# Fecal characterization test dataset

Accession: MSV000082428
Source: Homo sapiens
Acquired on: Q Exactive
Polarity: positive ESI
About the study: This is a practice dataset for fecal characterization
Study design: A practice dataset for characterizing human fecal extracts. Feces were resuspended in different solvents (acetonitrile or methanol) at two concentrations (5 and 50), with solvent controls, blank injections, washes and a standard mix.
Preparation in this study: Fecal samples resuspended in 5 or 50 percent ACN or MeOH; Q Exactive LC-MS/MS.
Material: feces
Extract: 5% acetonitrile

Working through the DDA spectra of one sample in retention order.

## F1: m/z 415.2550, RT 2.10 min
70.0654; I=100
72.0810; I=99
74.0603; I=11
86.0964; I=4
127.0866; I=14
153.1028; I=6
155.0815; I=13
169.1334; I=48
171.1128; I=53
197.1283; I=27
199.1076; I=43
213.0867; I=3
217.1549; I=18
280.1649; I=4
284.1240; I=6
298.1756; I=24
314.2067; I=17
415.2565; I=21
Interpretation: C19H35N4O6+; most likely C19H34N4O6 as [M+H]+. No structure assigned.
Fragment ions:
- m/z 70.0654 C4H8N+
- m/z 72.0810 C4H10N+
- m/z 74.0603 C3H8NO+
- m/z 86.0964 C5H12N+
- m/z 127.0866 C6H11N2O+
- m/z 153.1028 C8H13N2O+
- m/z 155.0815 C7H11N2O2+
- m/z 169.1334 C9H17N2O+
- m/z 171.1128 C8H15N2O2+
- m/z 197.1283 C10H17N2O2+
- m/z 199.1076 C9H15N2O3+
- m/z 217.1549 C10H21N2O3+
- m/z 284.1240 C12H18N3O5+
- m/z 298.1756 C14H24N3O4+
- m/z 314.2067 C15H28N3O4+
- m/z 415.2565 C19H35N4O6+ precursor
Candidates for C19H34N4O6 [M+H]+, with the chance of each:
- CC(C)C(NC(=O)C(NC(=O)C1CCCN1C(=O)C(N)C(C)O)C(C)C)C(=O)O (in silico) (21%)
- other (79%)

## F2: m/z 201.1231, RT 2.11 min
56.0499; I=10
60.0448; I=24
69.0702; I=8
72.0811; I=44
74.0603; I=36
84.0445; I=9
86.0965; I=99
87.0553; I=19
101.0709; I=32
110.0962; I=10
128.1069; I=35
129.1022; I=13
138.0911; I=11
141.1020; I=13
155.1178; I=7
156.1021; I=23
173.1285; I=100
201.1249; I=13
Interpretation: Composition C9H17N2O3+; not identified further.
Fragment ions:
- m/z 56.0499 C3H6N+
- m/z 60.0448 C2H6NO+
- m/z 69.0702 C5H9+
- m/z 72.0811 C4H10N+
- m/z 74.0603 C3H8NO+
- m/z 84.0445 C4H6NO+
- m/z 86.0965 C5H12N+
- m/z 87.0553 C3H7N2O+
- m/z 101.0709 C4H9N2O+
- m/z 110.0962 C7H12N+ loss of C2H5NO3
- m/z 128.1069 C7H14NO+ loss of C2H3NO2
- m/z 129.1022 C6H13N2O+ loss of C3H4O2
- m/z 138.0911 C8H12NO+ loss of CH5NO2
- m/z 141.1020 C7H13N2O+ loss of C2H4O2
- m/z 155.1178 C8H15N2O+ loss of CH2O2
- m/z 156.1021 C8H14NO2+ loss of CH3NO
- m/z 173.1285 C8H17N2O2+ loss of CO
- m/z 201.1249 C9H17N2O3+ precursor

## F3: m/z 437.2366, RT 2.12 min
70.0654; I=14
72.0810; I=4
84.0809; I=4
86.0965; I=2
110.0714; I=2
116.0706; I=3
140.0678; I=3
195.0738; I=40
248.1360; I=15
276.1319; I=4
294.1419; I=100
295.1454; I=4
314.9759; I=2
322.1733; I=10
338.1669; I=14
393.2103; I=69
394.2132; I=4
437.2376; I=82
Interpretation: C19H34N4NaO6+; most likely C19H34N4O6 as [M+Na]+. No structure assigned.
Fragment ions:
- m/z 70.0654 C4H8N+
- m/z 195.0738 C7H12N2NaO3+
- m/z 248.1360 C11H19N3NaO2+
- m/z 294.1419 C12H21N3NaO4+
- m/z 322.1733 C14H25N3NaO4+
- m/z 393.2103 C17H30N4NaO5+ loss of C2H4O
- m/z 437.2376 C19H34N4NaO6+ precursor
Candidates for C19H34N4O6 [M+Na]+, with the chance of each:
- CC(C)C(NC(=O)C(NC(=O)C1CCCN1C(=O)C(N)C(C)O)C(C)C)C(=O)O (in silico) (12%)
- CC(C)C(N)C(=O)N1CCCC1C(=O)NC(C(=O)NC(C(=O)O)C(C)C)C(C)O (in silico) (4%)
- other (84%)

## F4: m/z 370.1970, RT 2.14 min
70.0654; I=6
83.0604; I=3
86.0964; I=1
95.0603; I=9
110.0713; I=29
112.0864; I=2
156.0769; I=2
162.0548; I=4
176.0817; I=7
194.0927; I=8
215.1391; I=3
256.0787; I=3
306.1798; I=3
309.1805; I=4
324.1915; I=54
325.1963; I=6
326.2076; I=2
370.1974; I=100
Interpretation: Level 3: related to the [M+H]+ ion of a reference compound, O=C(O)C(Cc1cnc[nH]1)NC1CCCC1, with +C6H10O4 (+146.0579 Da). That gives C17H27N3O6 ([M+H]+). The scaffold is a hypothesis.
Fragment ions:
- m/z 83.0604 C4H7N2+
- m/z 95.0603 C5H7N2+
- m/z 110.0713 C5H8N3+
- m/z 112.0864 C5H10N3+
- m/z 156.0769 C6H10N3O2+
- m/z 324.1915 C16H26N3O4+ loss of CH2O2
- m/z 326.2076 C16H28N3O4+ loss of CO2
- m/z 370.1974 C17H28N3O6+ precursor

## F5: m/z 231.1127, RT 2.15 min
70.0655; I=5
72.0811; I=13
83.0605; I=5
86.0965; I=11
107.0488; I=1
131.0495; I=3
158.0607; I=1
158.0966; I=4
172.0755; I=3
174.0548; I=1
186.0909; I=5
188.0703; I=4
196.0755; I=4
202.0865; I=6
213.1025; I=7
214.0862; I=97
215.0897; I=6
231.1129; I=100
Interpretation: Composition C13H15N2O2+; not identified further. May be an in-source fragment.
Fragment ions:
- m/z 70.0655 C4H8N+
- m/z 72.0811 C4H10N+
- m/z 83.0605 C4H7N2+
- m/z 158.0966 C11H12N+ loss of C2H3NO2
- m/z 186.0909 C12H12NO+ loss of CH3NO
- m/z 202.0865 C12H12NO2+ loss of CH3N
- m/z 213.1025 C13H13N2O+ loss of H2O
- m/z 214.0862 C13H12NO2+ loss of NH3
- m/z 231.1129 C13H15N2O2+ precursor

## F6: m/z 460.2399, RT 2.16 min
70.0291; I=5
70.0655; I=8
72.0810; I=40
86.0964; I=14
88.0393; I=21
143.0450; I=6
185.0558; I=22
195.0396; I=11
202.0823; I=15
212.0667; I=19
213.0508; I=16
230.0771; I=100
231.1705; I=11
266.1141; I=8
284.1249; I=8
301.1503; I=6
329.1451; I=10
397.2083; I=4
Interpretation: C19H34N5O8+; most likely C19H33N5O8 as [M+H]+. No structure assigned.
Fragment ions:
- m/z 70.0291 C3H4NO+
- m/z 70.0655 C4H8N+
- m/z 72.0810 C4H10N+
- m/z 86.0964 C5H12N+
- m/z 88.0393 C3H6NO2+
- m/z 143.0450 C5H7N2O3+
- m/z 185.0558 C7H9N2O4+
- m/z 195.0396 C8H7N2O4+
- m/z 202.0823 C7H12N3O4+
- m/z 212.0667 C8H10N3O4+
- m/z 213.0508 C8H9N2O5+
- m/z 230.0771 C8H12N3O5+
- m/z 231.1705 C11H23N2O3+
- m/z 266.1141 C12H16N3O4+
- m/z 284.1249 C12H18N3O5+
- m/z 301.1503 C12H21N4O5+
- m/z 329.1451 C13H21N4O6+

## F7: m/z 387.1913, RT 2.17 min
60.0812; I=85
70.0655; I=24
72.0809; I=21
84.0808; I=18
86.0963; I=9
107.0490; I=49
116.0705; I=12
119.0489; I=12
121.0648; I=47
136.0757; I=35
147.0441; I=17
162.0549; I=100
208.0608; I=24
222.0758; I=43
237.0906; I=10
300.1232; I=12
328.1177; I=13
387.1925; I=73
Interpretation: C21H27N2O5+; most likely C21H27N2O5 as [M]+. No structure assigned.
Fragment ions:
- m/z 60.0812 C3H10N+
- m/z 70.0655 C4H8N+
- m/z 72.0809 C4H10N+
- m/z 84.0808 C5H10N+
- m/z 86.0963 C5H12N+
- m/z 107.0490 C7H7O+
- m/z 116.0705 C5H10NO2+
- m/z 119.0489 C8H7O+
- m/z 121.0648 C8H9O+
- m/z 136.0757 C8H10NO+
- m/z 147.0441 C9H7O2+
- m/z 162.0549 C9H8NO2+
- m/z 208.0608 C10H10NO4+
- m/z 222.0758 C11H12NO4+
- m/z 237.0906 C16H13O2+
- m/z 300.1232 C17H18NO4+ loss of C4H9NO
- m/z 328.1177 C18H18NO5+ loss of C3H9N
- m/z 387.1925 C21H27N2O5+ precursor
Candidates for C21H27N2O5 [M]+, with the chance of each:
- C[N+](C)(C)C(Cc1ccc(O)cc1)C(=O)NC(Cc1ccc(O)cc1)C(=O)O (in silico) (22%)
- other (78%)

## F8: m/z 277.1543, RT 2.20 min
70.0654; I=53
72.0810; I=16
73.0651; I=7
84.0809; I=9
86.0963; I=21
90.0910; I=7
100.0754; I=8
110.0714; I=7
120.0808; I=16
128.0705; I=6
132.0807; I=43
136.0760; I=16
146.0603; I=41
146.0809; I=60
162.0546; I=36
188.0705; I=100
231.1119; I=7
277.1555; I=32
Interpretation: C15H21N2O3+; most likely C15H20N2O3 as [M+H]+. No structure assigned.
Fragment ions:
- m/z 70.0654 C4H8N+
- m/z 72.0810 C4H10N+
- m/z 73.0651 C4H9O+
- m/z 84.0809 C5H10N+
- m/z 86.0963 C5H12N+
- m/z 90.0910 C4H12NO+
- m/z 100.0754 C5H10NO+
- m/z 120.0808 C8H10N+
- m/z 128.0705 C6H10NO2+
- m/z 132.0807 C9H10N+
- m/z 136.0760 C8H10NO+
- m/z 146.0603 C9H8NO+
- m/z 146.0809 C6H12NO3+
- m/z 162.0546 C9H8NO2+
- m/z 188.0705 C11H10NO2+ loss of C4H11NO
- m/z 231.1119 C13H15N2O2+ loss of C2H6O
- m/z 277.1555 C15H21N2O3+ precursor
Candidates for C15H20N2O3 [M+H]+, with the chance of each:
- 2-(4-hydroxybutylamino)-3-(1H-indol-3-yl)propanoic acid, O=C(O)C(Cc1c[nH]c2ccccc12)NCCCCO (22%)
- CC(C)(O)CNC(Cc1c[nH]c2ccccc12)C(=O)O (5%)
- other (73%)

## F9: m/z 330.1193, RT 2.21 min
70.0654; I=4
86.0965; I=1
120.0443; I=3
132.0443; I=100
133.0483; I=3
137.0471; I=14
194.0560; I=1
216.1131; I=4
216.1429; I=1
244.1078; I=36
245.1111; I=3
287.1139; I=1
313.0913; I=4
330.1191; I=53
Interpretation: Precursor ion composition C15H16N5O4+; no structure assigned.
Fragment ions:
- m/z 70.0654 C4H8N+
- m/z 132.0443 C8H6NO+
- m/z 137.0471 C7H7NO2+•
- m/z 216.1131 C12H14N3O+
- m/z 244.1078 C13H14N3O2+ loss of C2H2N2O2
- m/z 330.1191 C15H16N5O4+ precursor

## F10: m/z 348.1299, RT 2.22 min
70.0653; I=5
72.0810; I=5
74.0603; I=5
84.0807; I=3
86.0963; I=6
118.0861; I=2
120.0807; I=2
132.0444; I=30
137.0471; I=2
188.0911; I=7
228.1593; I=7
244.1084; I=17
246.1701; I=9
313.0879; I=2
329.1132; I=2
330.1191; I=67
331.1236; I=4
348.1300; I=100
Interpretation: Level 4: C15H17N5O5 | [M+H]+.
Fragment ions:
- m/z 70.0653 C4H8N+
- m/z 72.0810 C4H10N+
- m/z 74.0603 C3H8NO+
- m/z 84.0807 C5H10N+
- m/z 86.0963 C5H12N+
- m/z 132.0444 C8H6NO+
- m/z 188.0911 C8H14NO4+
- m/z 244.1084 C13H14N3O2+
- m/z 330.1191 C15H16N5O4+ loss of H2O
- m/z 348.1300 C15H18N5O5+ precursor

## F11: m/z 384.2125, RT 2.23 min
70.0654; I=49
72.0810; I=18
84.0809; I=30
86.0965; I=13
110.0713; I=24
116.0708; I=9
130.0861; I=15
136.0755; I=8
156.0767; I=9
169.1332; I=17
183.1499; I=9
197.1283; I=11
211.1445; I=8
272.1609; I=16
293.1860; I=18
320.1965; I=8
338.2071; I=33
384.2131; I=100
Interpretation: C18H30N3O6+; most likely C18H29N3O6 as [M+H]+. No structure assigned.
Fragment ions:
- m/z 70.0654 C4H8N+
- m/z 72.0810 C4H10N+
- m/z 84.0809 C5H10N+
- m/z 86.0965 C5H12N+
- m/z 110.0713 C5H8N3+
- m/z 116.0708 C5H10NO2+
- m/z 130.0861 C6H12NO2+
- m/z 136.0755 C8H10NO+
- m/z 156.0767 C6H10N3O2+
- m/z 169.1332 C9H17N2O+
- m/z 183.1499 C10H19N2O+
- m/z 197.1283 C10H17N2O2+
- m/z 211.1445 C11H19N2O2+
- m/z 272.1609 C12H22N3O4+
- m/z 293.1860 C16H25N2O3+ loss of C2H5NO3
- m/z 320.1965 C17H26N3O3+ loss of CH2O2 + H2O
- m/z 338.2071 C17H28N3O4+ loss of CH2O2
- m/z 384.2131 C18H30N3O6+ precursor
Candidates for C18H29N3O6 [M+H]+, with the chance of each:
- CCCNC(=O)C1OC1C(=O)NC(C(=O)N1CCCC1C(=O)O)C(C)CC (19%)
- other (81%)

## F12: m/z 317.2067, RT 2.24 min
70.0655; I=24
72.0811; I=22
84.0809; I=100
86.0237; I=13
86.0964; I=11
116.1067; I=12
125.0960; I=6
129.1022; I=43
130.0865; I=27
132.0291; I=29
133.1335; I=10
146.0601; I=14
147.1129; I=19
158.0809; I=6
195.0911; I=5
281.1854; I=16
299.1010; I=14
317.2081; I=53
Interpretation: C15H29N2O5+; most likely C15H28N2O5 as [M+H]+. No structure assigned.
Fragment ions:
- m/z 70.0655 C4H8N+
- m/z 72.0811 C4H10N+
- m/z 84.0809 C5H10N+
- m/z 86.0237 C3H4NO2+
- m/z 86.0964 C5H12N+
- m/z 116.1067 C6H14NO+
- m/z 125.0960 C8H13O+
- m/z 129.1022 C6H13N2O+
- m/z 130.0865 C6H12NO2+
- m/z 132.0291 C4H6NO4+
- m/z 133.1335 C6H17N2O+
- m/z 146.0601 C9H8NO+
- m/z 147.1129 C6H15N2O2+
- m/z 158.0809 C7H12NO3+
- m/z 281.1854 C15H25N2O3+ loss of 2 H2O
- m/z 317.2081 C15H29N2O5+ precursor
Candidates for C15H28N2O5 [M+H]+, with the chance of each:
- 9-[[(1S)-5-amino-1-carboxypentyl]amino]-9-oxononanoic acid, NCCCCC(NC(=O)CCCCCCCC(=O)O)C(=O)O (in silico) (17%)
- 9-[[(5S)-5-amino-5-carboxypentyl]amino]-9-oxononanoic acid, NC(CCCCNC(=O)CCCCCCCC(=O)O)C(=O)O (11%)
- other (72%)

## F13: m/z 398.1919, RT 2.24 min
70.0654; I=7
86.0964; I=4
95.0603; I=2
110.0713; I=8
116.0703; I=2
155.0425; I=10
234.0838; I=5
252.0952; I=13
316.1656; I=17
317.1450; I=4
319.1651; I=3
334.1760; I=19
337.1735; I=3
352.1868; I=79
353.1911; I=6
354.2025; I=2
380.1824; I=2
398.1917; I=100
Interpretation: Ion formula probably C18H28N3O7+.
Fragment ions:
- m/z 70.0654 C4H8N+
- m/z 86.0964 C5H12N+
- m/z 110.0713 C5H8N3+
- m/z 316.1656 C17H22N3O3+ loss of CH6O4
- m/z 334.1760 C17H24N3O4+ loss of CH2O2 + H2O
- m/z 352.1868 C17H26N3O5+ loss of CH2O2
- m/z 398.1917 C18H28N3O7+ precursor

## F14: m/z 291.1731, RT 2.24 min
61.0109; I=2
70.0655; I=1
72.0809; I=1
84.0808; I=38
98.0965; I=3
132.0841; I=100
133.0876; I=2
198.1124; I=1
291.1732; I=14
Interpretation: C13H27N2O3S+; most likely C13H26N2O3S as [M+H]+. No structure assigned.
Fragment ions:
- m/z 84.0808 C5H10N+
- m/z 132.0841 C6H14NS+
- m/z 291.1732 C13H27N2O3S+ precursor

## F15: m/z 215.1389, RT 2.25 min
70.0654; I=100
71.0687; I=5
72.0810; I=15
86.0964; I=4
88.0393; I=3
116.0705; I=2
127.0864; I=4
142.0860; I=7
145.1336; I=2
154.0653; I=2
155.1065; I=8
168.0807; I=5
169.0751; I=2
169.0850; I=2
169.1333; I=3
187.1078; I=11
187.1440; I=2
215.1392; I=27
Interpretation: Composition C10H19N2O3+; not identified further.
Fragment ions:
- m/z 70.0654 C4H8N+
- m/z 72.0810 C4H10N+
- m/z 127.0864 C6H11N2O+ loss of C4H8O2
- m/z 142.0860 C7H12NO2+ loss of C3H7NO
- m/z 155.1065 C9H15O2+ loss of CH4N2O
- m/z 187.1078 C8H15N2O3+ loss of C2H4
- m/z 215.1392 C10H19N2O3+ precursor

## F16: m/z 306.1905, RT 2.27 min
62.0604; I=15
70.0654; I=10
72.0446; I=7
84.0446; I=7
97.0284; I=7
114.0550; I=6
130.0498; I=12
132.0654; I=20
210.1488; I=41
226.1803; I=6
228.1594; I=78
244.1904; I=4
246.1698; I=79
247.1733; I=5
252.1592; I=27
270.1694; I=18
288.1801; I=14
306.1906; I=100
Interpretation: C14H28NO6+; most likely C14H27NO6 as [M+H]+. No structure assigned.
Fragment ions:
- m/z 62.0604 C2H8NO+
- m/z 70.0654 C4H8N+
- m/z 72.0446 C3H6NO+
- m/z 84.0446 C4H6NO+
- m/z 97.0284 C5H5O2+
- m/z 114.0550 C5H8NO2+
- m/z 130.0498 C5H8NO3+
- m/z 132.0654 C5H10NO3+
- m/z 210.1488 C12H20NO2+ loss of C2H8O4
- m/z 226.1803 C13H24NO2+ loss of CH4O4
- m/z 228.1594 C12H22NO3+ loss of C2H6O3
- m/z 244.1904 C13H26NO3+ loss of CH2O3
- m/z 246.1698 C12H24NO4+ loss of C2H4O2
- m/z 252.1592 C14H22NO3+ loss of 3 H2O
- m/z 270.1694 C14H24NO4+ loss of 2 H2O
- m/z 288.1801 C14H26NO5+ loss of H2O
- m/z 306.1906 C14H28NO6+ precursor

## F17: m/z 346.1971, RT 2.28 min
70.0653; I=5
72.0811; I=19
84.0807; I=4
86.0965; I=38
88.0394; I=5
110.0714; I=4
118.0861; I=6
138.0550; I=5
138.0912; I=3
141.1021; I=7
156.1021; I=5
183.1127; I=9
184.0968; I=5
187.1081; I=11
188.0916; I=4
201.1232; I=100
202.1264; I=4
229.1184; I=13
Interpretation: C15H28N3O6+; most likely C15H27N3O6 as [M+H]+. No structure assigned.
Fragment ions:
- m/z 70.0653 C4H8N+
- m/z 72.0811 C4H10N+
- m/z 86.0965 C5H12N+
- m/z 88.0394 C3H6NO2+
- m/z 118.0861 C5H12NO2+
- m/z 138.0550 C7H8NO2+
- m/z 141.1021 C7H13N2O+
- m/z 156.1021 C8H14NO2+
- m/z 183.1127 C9H15N2O2+
- m/z 184.0968 C9H14NO3+
- m/z 187.1081 C8H15N2O3+
- m/z 188.0916 C8H14NO4+
- m/z 201.1232 C9H17N2O3+
- m/z 229.1184 C10H17N2O4+
Candidates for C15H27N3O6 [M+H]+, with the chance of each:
- Leu-Asp-Val, CC(C)CC(N)C(=O)NC(CC(=O)O)C(=O)NC(C(=O)O)C(C)C (14%)
- Asp-Leu-Val, CC(C)CC(NC(=O)C(N)CC(=O)O)C(=O)NC(C(=O)O)C(C)C (13%)
- Asp-Ile-Val, CCC(C)C(NC(=O)C(N)CC(=O)O)C(=O)NC(C(=O)O)C(C)C (8%)
- Ile-Asp-Val, CCC(C)C(N)C(=O)NC(CC(=O)O)C(=O)NC(C(=O)O)C(C)C (5%)
- other (60%)

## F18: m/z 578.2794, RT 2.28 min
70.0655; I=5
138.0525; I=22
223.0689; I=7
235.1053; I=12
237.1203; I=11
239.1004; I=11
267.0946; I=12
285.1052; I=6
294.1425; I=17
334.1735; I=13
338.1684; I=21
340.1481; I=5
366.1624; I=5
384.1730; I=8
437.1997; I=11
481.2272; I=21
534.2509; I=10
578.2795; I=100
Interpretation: C25H41N5NaO9+; most likely C25H41N5O9 as [M+Na]+. No structure assigned.
Fragment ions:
- m/z 70.0655 C4H8N+
- m/z 138.0525 C5H9NNaO2+
- m/z 223.0689 C8H12N2NaO4+
- m/z 235.1053 C10H16N2NaO3+
- m/z 237.1203 C10H18N2NaO3+
- m/z 239.1004 C9H16N2NaO4+
- m/z 267.0946 C10H16N2NaO5+
- m/z 285.1052 C10H18N2NaO6+
- m/z 294.1425 C12H21N3NaO4+
- m/z 334.1735 C15H25N3NaO4+
- m/z 338.1684 C14H25N3NaO5+
- m/z 340.1481 C13H23N3NaO6+
- m/z 437.1997 C18H30N4NaO7+
- m/z 481.2272 C20H34N4NaO8+ loss of C5H7NO
- m/z 578.2795 C25H41N5NaO9+ precursor

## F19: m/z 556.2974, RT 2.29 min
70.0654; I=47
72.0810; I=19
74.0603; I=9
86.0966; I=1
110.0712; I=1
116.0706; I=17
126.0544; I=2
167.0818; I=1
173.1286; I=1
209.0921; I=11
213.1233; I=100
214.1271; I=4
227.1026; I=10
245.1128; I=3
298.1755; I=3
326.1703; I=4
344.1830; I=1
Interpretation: C25H42N5O9+; most likely C25H41N5O9 as [M+H]+. No structure assigned.
Fragment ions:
- m/z 70.0654 C4H8N+
- m/z 72.0810 C4H10N+
- m/z 74.0603 C3H8NO+
- m/z 116.0706 C5H10NO2+
- m/z 209.0921 C10H13N2O3+
- m/z 213.1233 C10H17N2O3+
- m/z 227.1026 C10H15N2O4+
- m/z 326.1703 C15H24N3O5+
Candidates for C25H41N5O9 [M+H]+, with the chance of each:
- CC(=O)NC(C(=O)NC(C(=O)NC(C(=O)N1CCCC1C(=O)N1CCCC1C(=O)O)C(C)C)C(C)O)C(C)O (in silico) (20%)
- other (80%)

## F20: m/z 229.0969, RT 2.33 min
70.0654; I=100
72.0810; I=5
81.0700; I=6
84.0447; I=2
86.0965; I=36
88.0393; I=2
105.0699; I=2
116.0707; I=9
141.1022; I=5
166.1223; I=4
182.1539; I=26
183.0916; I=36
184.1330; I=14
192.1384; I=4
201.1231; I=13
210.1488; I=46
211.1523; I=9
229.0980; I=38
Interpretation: Composition C13H13N2O2+; not identified further.
Fragment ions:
- m/z 70.0654 C4H8N+
- m/z 81.0700 C6H9+
- m/z 183.0916 C12H11N2+ loss of CH2O2
- m/z 229.0980 C13H13N2O2+ precursor
Candidates, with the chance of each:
- N-Acetyltryptophan, CC(=O)NC(Cc1c[nH]c2ccccc12)C(=O)O as [M+H-H2O]+ (7%)
- CC1=NC(C(=O)O)Cc2c1[nH]c1ccccc21 as [M+H]+ (3%)
- 1,4,5,10-tetrahydrophenazine-1-carboxylic acid, O=C(O)C1C=CCC2=C1Nc1ccccc1N2 as [M+H]+ (3%)
- other (87%)

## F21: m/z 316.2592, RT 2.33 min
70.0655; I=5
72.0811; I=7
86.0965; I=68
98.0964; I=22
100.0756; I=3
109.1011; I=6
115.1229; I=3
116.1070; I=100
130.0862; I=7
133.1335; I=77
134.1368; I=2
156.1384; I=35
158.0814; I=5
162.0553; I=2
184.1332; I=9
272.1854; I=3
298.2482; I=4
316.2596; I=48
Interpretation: C16H34N3O3+ fits the precursor and fragments; [M+H]+ of C16H33N3O3. Structure not assigned.
Fragment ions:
- m/z 70.0655 C4H8N+
- m/z 72.0811 C4H10N+
- m/z 86.0965 C5H12N+
- m/z 98.0964 C6H12N+
- m/z 109.1011 C8H13+
- m/z 116.1070 C6H14NO+
- m/z 130.0862 C6H12NO2+
- m/z 133.1335 C6H17N2O+
- m/z 156.1384 C9H18NO+
- m/z 158.0814 C7H12NO3+
- m/z 184.1332 C10H18NO2+
- m/z 316.2596 C16H34N3O3+ precursor

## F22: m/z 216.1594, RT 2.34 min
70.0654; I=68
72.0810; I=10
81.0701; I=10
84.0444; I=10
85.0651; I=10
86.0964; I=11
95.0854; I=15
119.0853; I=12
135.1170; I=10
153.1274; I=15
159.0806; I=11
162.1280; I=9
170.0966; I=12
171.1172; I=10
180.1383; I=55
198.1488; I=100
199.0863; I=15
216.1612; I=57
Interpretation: Unknown.

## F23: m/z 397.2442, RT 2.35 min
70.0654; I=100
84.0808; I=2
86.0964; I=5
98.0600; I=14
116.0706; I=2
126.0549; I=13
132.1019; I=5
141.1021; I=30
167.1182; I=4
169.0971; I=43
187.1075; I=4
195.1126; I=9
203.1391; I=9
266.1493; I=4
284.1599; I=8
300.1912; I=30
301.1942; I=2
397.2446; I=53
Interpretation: C19H33N4O5+; most likely C19H32N4O5 as [M+H]+. No structure assigned.
Fragment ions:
- m/z 70.0654 C4H8N+
- m/z 86.0964 C5H12N+
- m/z 98.0600 C5H8NO+
- m/z 126.0549 C6H8NO2+
- m/z 132.1019 C6H14NO2+
- m/z 141.1021 C7H13N2O+
- m/z 169.0971 C8H13N2O2+
- m/z 187.1075 C8H15N2O3+
- m/z 195.1126 C10H15N2O2+
- m/z 203.1391 C9H19N2O3+
- m/z 284.1599 C13H22N3O4+
- m/z 300.1912 C14H26N3O4+ loss of C5H7NO
- m/z 397.2446 C19H33N4O5+ precursor
Candidates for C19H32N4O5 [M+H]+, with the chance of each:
- CC(C)CC(NC(=O)C(C)NC(=O)C1CCCN1C(=O)C1CCCN1)C(=O)O (in silico) (6%)
- CCC(C)C(NC(=O)C(C)NC(=O)C1CCCN1C(=O)C1CCCN1)C(=O)O (in silico) (5%)
- other (89%)

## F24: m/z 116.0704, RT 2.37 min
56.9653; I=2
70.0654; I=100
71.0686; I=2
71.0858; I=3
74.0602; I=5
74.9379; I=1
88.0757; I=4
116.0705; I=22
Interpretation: Composition C5H10NO2+; not identified further. May be an in-source fragment.
Fragment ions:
- m/z 70.0654 C4H8N+ loss of CH2O2
- m/z 74.0602 C3H8NO+ loss of C2H2O
- m/z 116.0705 C5H10NO2+ precursor

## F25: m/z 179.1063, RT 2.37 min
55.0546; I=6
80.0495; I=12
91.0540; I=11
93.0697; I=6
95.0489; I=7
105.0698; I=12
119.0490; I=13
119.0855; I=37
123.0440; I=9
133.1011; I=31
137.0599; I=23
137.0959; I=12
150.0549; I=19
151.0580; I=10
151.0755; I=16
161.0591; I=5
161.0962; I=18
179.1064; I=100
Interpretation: Composition C11H15O2+; not identified further.
Fragment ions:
- m/z 55.0546 C4H7+
- m/z 91.0540 C7H7+ loss of C4H8O2
- m/z 93.0697 C7H9+ loss of C4H6O2
- m/z 95.0489 C6H7O+ loss of C5H8O
- m/z 105.0698 C8H9+ loss of C3H6O2
- m/z 119.0490 C8H7O+ loss of C3H8O
- m/z 119.0855 C9H11+ loss of C2H4O2
- m/z 123.0440 C7H7O2+ loss of C4H8
- m/z 133.1011 C10H13+ loss of CH2O2
- m/z 137.0599 C8H9O2+ loss of C3H6
- m/z 137.0959 C9H13O+ loss of C2H2O
- m/z 151.0755 C9H11O2+ loss of C2H4
- m/z 161.0962 C11H13O+ loss of H2O
- m/z 179.1064 C11H15O2+ precursor

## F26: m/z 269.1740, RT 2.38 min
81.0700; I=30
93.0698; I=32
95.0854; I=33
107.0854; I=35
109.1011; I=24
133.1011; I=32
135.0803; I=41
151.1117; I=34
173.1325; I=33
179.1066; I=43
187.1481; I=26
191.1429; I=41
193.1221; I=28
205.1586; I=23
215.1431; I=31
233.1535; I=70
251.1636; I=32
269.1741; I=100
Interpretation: C15H25O4+; most likely C15H24O4 as [M+H]+. No structure assigned.
Fragment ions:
- m/z 81.0700 C6H9+
- m/z 93.0698 C7H9+
- m/z 95.0854 C7H11+
- m/z 107.0854 C8H11+
- m/z 109.1011 C8H13+
- m/z 133.1011 C10H13+
- m/z 135.0803 C9H11O+
- m/z 151.1117 C10H15O+
- m/z 173.1325 C13H17+ loss of C2H8O4
- m/z 179.1066 C11H15O2+ loss of C4H10O2
- m/z 187.1481 C14H19+ loss of CH6O4
- m/z 191.1429 C13H19O+ loss of C2H6O3
- m/z 193.1221 C12H17O2+ loss of C3H8O2
- m/z 205.1586 C14H21O+ loss of CH2O2 + H2O
- m/z 215.1431 C15H19O+ loss of 3 H2O
- m/z 233.1535 C15H21O2+ loss of 2 H2O
- m/z 251.1636 C15H23O3+ loss of H2O
- m/z 269.1741 C15H25O4+ precursor
Candidates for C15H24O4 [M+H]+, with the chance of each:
- Deoxydihydro-artemisinin, CC1CCC2C(C)C(O)OC3OC4(C)CCC1C32O4 (10%)
- CC1CCC2C(C)COC3OC4(C)CCC1C32OO4 (3%)
- other (87%)

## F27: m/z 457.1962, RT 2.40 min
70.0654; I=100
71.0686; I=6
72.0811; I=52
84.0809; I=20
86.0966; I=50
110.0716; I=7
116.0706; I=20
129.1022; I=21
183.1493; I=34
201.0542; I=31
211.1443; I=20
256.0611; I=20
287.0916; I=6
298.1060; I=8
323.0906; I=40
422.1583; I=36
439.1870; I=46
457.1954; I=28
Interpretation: Ion formula probably C24H29N2O7+. This ion alone may not settle the call.
Fragment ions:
- m/z 70.0654 C4H8N+
- m/z 72.0811 C4H10N+
- m/z 84.0809 C5H10N+
- m/z 86.0966 C5H12N+
- m/z 116.0706 C5H10NO2+
- m/z 129.1022 C6H13N2O+
- m/z 183.1493 C10H19N2O+
- m/z 201.0542 C12H9O3+
- m/z 211.1443 C11H19N2O2+
- m/z 256.0611 C14H10NO4+
- m/z 287.0916 C16H15O5+
- m/z 323.0906 C19H15O5+
- m/z 422.1583 C24H24NO6+ loss of H2O + NH3
- m/z 439.1870 C24H27N2O6+ loss of H2O
- m/z 457.1954 C24H29N2O7+ precursor

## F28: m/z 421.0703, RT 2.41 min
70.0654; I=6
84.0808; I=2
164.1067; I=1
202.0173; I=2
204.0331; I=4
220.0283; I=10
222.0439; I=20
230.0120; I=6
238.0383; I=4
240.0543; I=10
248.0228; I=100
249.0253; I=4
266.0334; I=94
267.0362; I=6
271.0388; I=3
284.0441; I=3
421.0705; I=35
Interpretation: Unassigned.

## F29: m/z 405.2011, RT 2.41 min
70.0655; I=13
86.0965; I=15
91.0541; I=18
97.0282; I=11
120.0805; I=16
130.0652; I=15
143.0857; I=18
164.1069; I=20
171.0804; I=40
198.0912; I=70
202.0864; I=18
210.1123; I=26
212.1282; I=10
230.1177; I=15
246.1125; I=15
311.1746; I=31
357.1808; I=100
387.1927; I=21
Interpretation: Composition C21H29N2O6+; not identified further. Class: Carboxylic acids and derivatives.
Fragment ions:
- m/z 70.0655 C4H8N+
- m/z 86.0965 C5H12N+
- m/z 91.0541 C7H7+
- m/z 97.0282 C5H5O2+
- m/z 120.0805 C8H10N+
- m/z 130.0652 C9H8N+
- m/z 143.0857 C11H11+
- m/z 164.1069 C10H14NO+
- m/z 171.0804 C12H11O+
- m/z 198.0912 C13H12NO+
- m/z 202.0864 C12H12NO2+
- m/z 210.1123 C11H16NO3+
- m/z 212.1282 C11H18NO3+
- m/z 230.1177 C14H16NO2+
- m/z 246.1125 C14H16NO3+
- m/z 311.1746 C19H23N2O2+ loss of C2H6O4
- m/z 357.1808 C20H25N2O4+ loss of CH4O2
- m/z 387.1927 C21H27N2O5+ loss of H2O
